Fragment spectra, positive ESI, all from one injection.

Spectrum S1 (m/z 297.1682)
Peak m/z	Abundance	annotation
81.069	0.40	C6H9+
95.085	0.46	C7H11+
107.085	0.29	C8H11+
109.101	0.33	C8H13+
115.038	0.73	C5H7O3+
121.100	0.36	C9H13+
133.100	0.26	C10H13+
135.116	0.27	C10H15+
145.101	0.29	C11H13+
159.116	0.34	C12H15+
187.111	0.65	C13H15O+
205.121	0.82	C13H17O2+ (loss of C3H8O3)
215.106	0.35	C14H15O2+ (loss of C2H10O3)
219.100	0.59	C13H15O3+ (loss of C3H10O2)
233.116	1.00	C14H17O3+ (loss of C2H8O2)
247.131	0.27	C15H19O3+ (loss of CH6O2)
247.168	0.28
265.142	0.42	C15H21O4+ (loss of CH4O)
The ion is C16H25O5+. Confidence 1.00. Elutes at 8.8 min.

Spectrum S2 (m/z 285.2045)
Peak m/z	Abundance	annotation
81.069	0.09	C6H9+
83.085	0.06	C6H11+
93.069	0.06	C7H9+
95.085	0.10	C7H11+
107.085	0.06	C8H11+
109.101	0.07	C8H13+
119.085	0.06	C9H11+
121.100	0.07	C9H13+
123.116	0.07	C9H15+
133.100	0.10	C10H13+
175.147	0.07	C13H19+
189.163	0.07	C14H21+ (loss of C2H8O4)
211.168	0.08	C13H23O2+ (loss of C3H6O2)
221.152	0.06	C14H21O2+ (loss of C2H8O2)
225.183	0.19	C14H25O2+ (loss of C2H4O2)
229.085	0.12
249.183	0.10	C16H25O2+ (loss of 2 H2O)
253.178	1.00	C15H25O3+ (loss of CH4O)
Likely formula C16H28O4 ([M+H]+, ion C16H29O4+). Confidence 0.92. Elutes at 8.8 min.

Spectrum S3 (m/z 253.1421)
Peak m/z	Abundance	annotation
57.070	0.08	C4H9+
81.069	0.10	C6H9+
85.064	0.14	C5H9O+
93.069	0.07	C7H9+
95.085	0.08	C7H11+
119.085	0.06	C9H11+
123.116	0.06	C9H15+
133.100	0.09	C10H13+
137.059	0.13	C8H9O2+
137.095	0.20	C9H13O+
175.147	0.08	C13H19+ (loss of CH2O4)
179.106	1.00	C11H15O2+ (loss of C3H6O2)
193.157	0.06
211.168	0.08
221.117	0.09	C13H17O3+ (loss of CH4O)
221.152	0.16
225.184	0.16
253.140	0.09	C14H21O4+ precursor
Likely formula C14H20O4 ([M+H]+, ion C14H21O4+). Confidence 0.96. Elutes at 8.8 min.

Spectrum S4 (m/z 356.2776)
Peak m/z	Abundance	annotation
81.069	0.15	C6H9+
95.085	0.31	C7H11+
98.096	0.12	C6H12N+
99.080	0.11	C6H11O+
107.085	0.11	C8H11+
109.101	0.12	C8H13+
123.080	0.26	C8H11O+
133.100	0.10	C10H13+
140.106	0.37	C8H14NO+
141.090	0.30	C8H13O2+
158.117	1.00	C8H16NO2+
163.074	0.11	C10H11O2+
176.127	0.41	C8H18NO3+
289.179	0.14
307.153	0.17
307.189	0.13
321.205	0.12
356.278	0.95	C20H38NO4+ precursor
The ion is C20H38NO4+. Confidence 1.00. Elutes at 8.9 min.

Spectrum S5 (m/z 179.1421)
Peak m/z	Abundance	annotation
67.054	0.08	C5H7+
79.054	0.06	C6H7+
81.069	0.21	C6H9+ (loss of C6H10O)
91.054	0.11	C7H7+ (loss of C5H12O)
93.069	0.17	C7H9+ (loss of C5H10O)
95.085	0.31	C7H11+ (loss of C5H8O)
97.064	0.09	C6H9O+ (loss of C6H10)
105.069	0.15	C8H9+ (loss of C4H10O)
107.085	0.12	C8H11+ (loss of C4H8O)
109.064	0.07	C7H9O+ (loss of C5H10)
109.101	0.07	C8H13+ (loss of C4H6O)
119.085	0.32	C9H11+ (loss of C3H8O)
121.101	0.13	C9H13+ (loss of C3H6O)
123.080	0.09	C8H11O+ (loss of C4H8)
133.101	0.20	C10H13+ (loss of C2H6O)
135.116	0.26	C10H15+ (loss of C2H4O)
161.132	0.64	C12H17+ (loss of H2O)
179.142	1.00	C12H19O+ precursor
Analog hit: 10-Hydroxydecanoic acid | O=C(O)CCCCCCCCCO | [M+H-2H2O]+ | delta +26.0157 | +C2H2. That gives C12H19O+. Likely change: C2H2 more (two carbons and a double bond). Treat the relationship as a lead only. Elutes at 8.9 min.

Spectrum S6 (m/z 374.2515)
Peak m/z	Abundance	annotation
81.069	0.06	C6H9+
85.064	0.09	C5H9O+
95.085	0.07	C7H11+
107.085	0.06	C8H11+
111.043	0.09	C6H7O2+
161.095	0.06	C11H13O+
167.106	0.06	C10H15O2+
187.147	0.21	C14H19+
211.147	0.11	C16H19+
229.157	0.30	C16H21O+
247.168	1.00	C16H23O2+
257.152	0.06	C17H21O2+
261.184	0.23	C17H25O2+
265.179	0.05	C16H25O3+
275.163	0.12	C17H23O3+ (loss of C2H13NO3)
293.173	0.63	C17H25O4+ (loss of C2H11NO2)
307.189	0.05	C18H27O4+ (loss of CH9NO2)
325.199	0.18	C18H29O5+ (loss of CH7NO)
Likely formula C19H32O6 ([M+NH4]+, ion C19H36NO6+). Confidence 0.99. Elutes at 8.9 min.

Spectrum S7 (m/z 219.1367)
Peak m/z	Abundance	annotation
57.070	0.09	C4H9+
71.085	0.09	C5H11+
89.059	0.13
105.069	0.04	C8H9+
107.070	0.09
107.085	0.04
119.085	0.07	C9H11+
123.043	0.10	C7H7O2+ (loss of C7H12)
131.085	0.21	C10H11+ (loss of C4H8O2)
133.100	0.04	C10H13+ (loss of C4H6O2)
145.100	0.26	C11H13+ (loss of C3H6O2)
147.116	0.04	C11H15+ (loss of C3H4O2)
159.080	0.05	C11H11O+ (loss of C3H8O)
159.116	0.08	C12H15+ (loss of C2H4O2)
173.132	1.00	C13H17+ (loss of CH2O2)
191.142	0.17	C13H19O+ (loss of CO)
201.126	0.06	C14H17O+ (loss of H2O)
219.137	0.93	C14H19O2+ precursor
The ion is C14H19O2+. Confidence 1.00. Elutes at 8.9 min.

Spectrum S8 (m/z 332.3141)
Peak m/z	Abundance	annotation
57.070	0.03	C4H9+
70.065	0.03	C4H8N+
71.085	0.02	C5H11+
85.101	0.02	C6H13+
88.075	0.22	C4H10NO+
95.085	0.01
102.091	0.01
132.101	0.01	C6H14NO2+
150.112	0.07	C6H16NO3+
191.105	0.01
209.189	0.01
219.173	0.01
237.183	0.01
251.199	0.01
265.178	0.01
270.278	0.20	C17H36NO+ (loss of C2H6O2)
314.304	0.02	C19H40NO2+ (loss of H2O)
332.314	1.00	C19H42NO3+ precursor
The ion is C19H42NO3+. Likely class: Organonitrogen compounds. Confidence 0.99. Elutes at 8.9 min.

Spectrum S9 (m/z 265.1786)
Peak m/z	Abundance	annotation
95.049	0.25	C6H7O+
95.085	0.15	C7H11+
109.101	0.13	C8H13+
121.064	0.11	C8H9O+
121.100	0.13	C9H13+
123.080	0.11	C8H11O+
133.100	0.12	C10H13+
135.080	0.13	C9H11O+
149.095	0.13	C10H13O+
173.132	0.17	C13H17+ (loss of C3H8O3)
187.147	0.13	C14H19+ (loss of C2H6O3)
205.121	0.18	C13H17O2+ (loss of C3H8O)
205.158	0.25	C14H21O+ (loss of C2H4O2)
215.142	0.19	C15H19O+ (loss of CH6O2)
233.118	0.13
233.152	0.89	C15H21O2+ (loss of CH4O)
247.168	0.12	C16H23O2+ (loss of H2O)
265.179	1.00	C16H25O3+ precursor
The ion is C16H25O3+. Confidence 1.00. Elutes at 8.9 min.

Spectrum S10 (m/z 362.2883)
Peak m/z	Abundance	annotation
69.070	0.27	C5H9+
81.069	0.29	C6H9+
85.101	0.24	C6H13+
95.085	0.46	C7H11+
107.085	0.27	C8H11+
111.043	0.23	C6H7O2+
113.095	0.60	C7H13O+
115.038	0.43	C5H7O3+
121.101	0.50	C9H13+
139.111	0.45	C9H15O+
149.095	0.25	C10H13O+
153.090	0.22	C9H13O2+
217.142	0.33	C11H21O4+
241.141	0.25
277.215	0.85	C18H29O2+ (loss of CH11NO3)
285.147	0.24
295.225	0.88	C18H31O3+ (loss of CH9NO2)
309.241	1.00	C19H33O3+ (loss of 2 H2O + NH3)
Likely formula C19H36O5 ([M+NH4]+, ion C19H40NO5+). Confidence 0.96. Elutes at 8.9 min.

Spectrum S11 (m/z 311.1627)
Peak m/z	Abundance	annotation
81.069	0.09	C6H9+
95.085	0.11	C7H11+
109.101	0.08	C8H13+
119.085	0.07	C9H11+
121.101	0.07	C9H13+
159.116	0.07	C12H15+
173.132	0.07	C13H17+
195.137	0.07	C12H19O2+
209.116	0.08	C12H17O3+
219.136	0.08	C14H19O2+ (loss of C6H4O)
233.152	0.09
237.127	1.00	C17H17O+ (loss of C3H6O2)
251.141	0.07	C18H19O+ (loss of C2H4O2)
251.163	0.10
261.147	0.13	C16H21O3+ (loss of C4H2)
279.135	0.35
293.210	0.08
311.161	0.31	C20H23O3+ precursor
The ion is C20H23O3+. Confidence 1.00. Elutes at 8.9 min.

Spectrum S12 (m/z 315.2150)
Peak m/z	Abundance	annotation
69.070	0.46	C5H9+
83.085	0.29	C6H11+
95.085	0.39	C7H11+
107.085	0.35	C8H11+
109.101	0.63	C8H13+
111.116	0.56	C8H15+
121.100	0.29	C9H13+
143.106	0.34	C8H15O2+
151.147	0.64	C11H19+
171.101	0.37	C9H15O3+
191.178	0.59	C14H23+
195.173	0.42	C13H23O+
209.189	1.00	C14H25O+
219.173	0.56	C15H23O+ (loss of C2H8O4)
237.184	0.98	C15H25O2+ (loss of C2H6O3)
247.168	0.35	C16H23O2+ (loss of CH8O3)
265.179	0.70	C16H25O3+ (loss of CH6O2)
283.189	0.96	C16H27O4+ (loss of CH4O)
Likely formula C17H30O5 ([M+H]+, ion C17H31O5+). Confidence 0.96. Elutes at 9.0 min.

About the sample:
Source given for the study: environmental samples
Preparation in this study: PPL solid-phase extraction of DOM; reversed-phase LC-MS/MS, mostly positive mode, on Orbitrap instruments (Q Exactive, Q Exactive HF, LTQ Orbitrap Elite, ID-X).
Method: laboratory 30
Extract: PPL solid-phase extraction
Material: algae extract 5% in marine DOM
Study: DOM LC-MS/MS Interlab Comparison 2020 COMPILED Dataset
